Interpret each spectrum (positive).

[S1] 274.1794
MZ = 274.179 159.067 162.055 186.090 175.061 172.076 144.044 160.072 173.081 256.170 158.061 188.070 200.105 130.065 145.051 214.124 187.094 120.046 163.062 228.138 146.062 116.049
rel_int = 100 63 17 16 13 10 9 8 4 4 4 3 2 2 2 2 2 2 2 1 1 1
ann = [precursor] [C10H9NO+•] [C9H8NO2+] [C12H12NO+ (loss of C5H12O)] [C10H9NO2+•] - [C9H6NO+] - - [C17H22NO+ (loss of H2O)] [C10H8NO+] [C11H10NO2+ (loss of C6H14)] - - - - - - - - - -
Best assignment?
C17H24NO2+; most likely C17H23NO2 as [M+H]+. No structure assigned. Eluted at 5.8 min.
Structure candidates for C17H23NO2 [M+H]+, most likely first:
- 2-n-octyl-4-hydroxyquinoline N-oxide, CCCCCCCCc1cc(O)c2ccccc2[n+]1[O-] 48%
- 2-heptyl-1-methoxy-4(1H)-quinolinone, CCCCCCCc1cc(=O)c2ccccc2n1OC 5%
- none of these 47%

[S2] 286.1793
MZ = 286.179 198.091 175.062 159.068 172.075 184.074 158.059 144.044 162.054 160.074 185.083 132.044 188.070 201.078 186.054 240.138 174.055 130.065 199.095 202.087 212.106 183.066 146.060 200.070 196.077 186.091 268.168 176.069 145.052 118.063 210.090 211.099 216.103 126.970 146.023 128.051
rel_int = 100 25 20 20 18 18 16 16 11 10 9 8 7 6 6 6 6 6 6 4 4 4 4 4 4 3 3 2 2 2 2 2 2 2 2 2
ann = [precursor] [C13H12NO+ (loss of C5H12O)] [C10H9NO2+•] [C10H9NO+•] [C11H10NO+] - [C10H8NO+] [C9H6NO+] [C9H8NO2+] - [C12H11NO+•] [C8H6NO+] [C11H10NO2+ from *Cc1c(C)c(O)c2ccccc2[n+]1[O-]] - [C11H8NO2+] [C16H18NO+ (loss of C2H6O)] [C10H8NO2+ from *c1c(C)c(O)c2ccccc2[n+]1[O-]] [C9H8N+] - - [C14H14NO+ (loss of C4H10O)] - [C9H8NO+] - - [C12H12NO+] [C18H22NO+ (loss of H2O)] - - - - - - - - -
What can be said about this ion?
C18H23NO2, [M+H]+, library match (level 2). SMILES c1cccc2c(O)c(C)c(CC=CCCCCC)[n+]([O-])c12. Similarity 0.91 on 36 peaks. Eluted at 5.9 min.

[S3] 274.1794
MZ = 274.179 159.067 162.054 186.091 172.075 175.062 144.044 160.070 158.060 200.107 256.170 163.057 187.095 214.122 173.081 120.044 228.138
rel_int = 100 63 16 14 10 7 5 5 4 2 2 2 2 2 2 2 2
ann = [precursor] [C10H9NO+•] [C9H8NO2+] [C12H12NO+ (loss of C5H12O)] [C11H10NO+] [C10H9NO2+•] - - [C10H8NO+] - - - - [C14H16NO+ (loss of C3H8O)] - [C7H6NO+] -
What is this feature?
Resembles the [M+H]+ spectrum of 2-Nonylquinolin-4(1h)-One (CCCCCCCCCc1cc(=O)c2ccccc2[nH]1, m/z 272.2009); the precursor differs by +O -CH2. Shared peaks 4, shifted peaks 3. Likely C17H23NO2, observed as [M+H]+. Treat the relationship as a lead only. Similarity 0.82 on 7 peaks. Eluted at 5.8 min.

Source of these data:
Organism or sample type: Pseudomonas aeruginosa
Mass spectrometer: impact
Medium: LB
Setting: static 24-well plate, 37 C
Strain: PAO1
Time: 72 h
Study: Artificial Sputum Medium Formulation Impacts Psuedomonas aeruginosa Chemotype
Tags: artificial sputum medium, ASM, Biofilm
MassIVE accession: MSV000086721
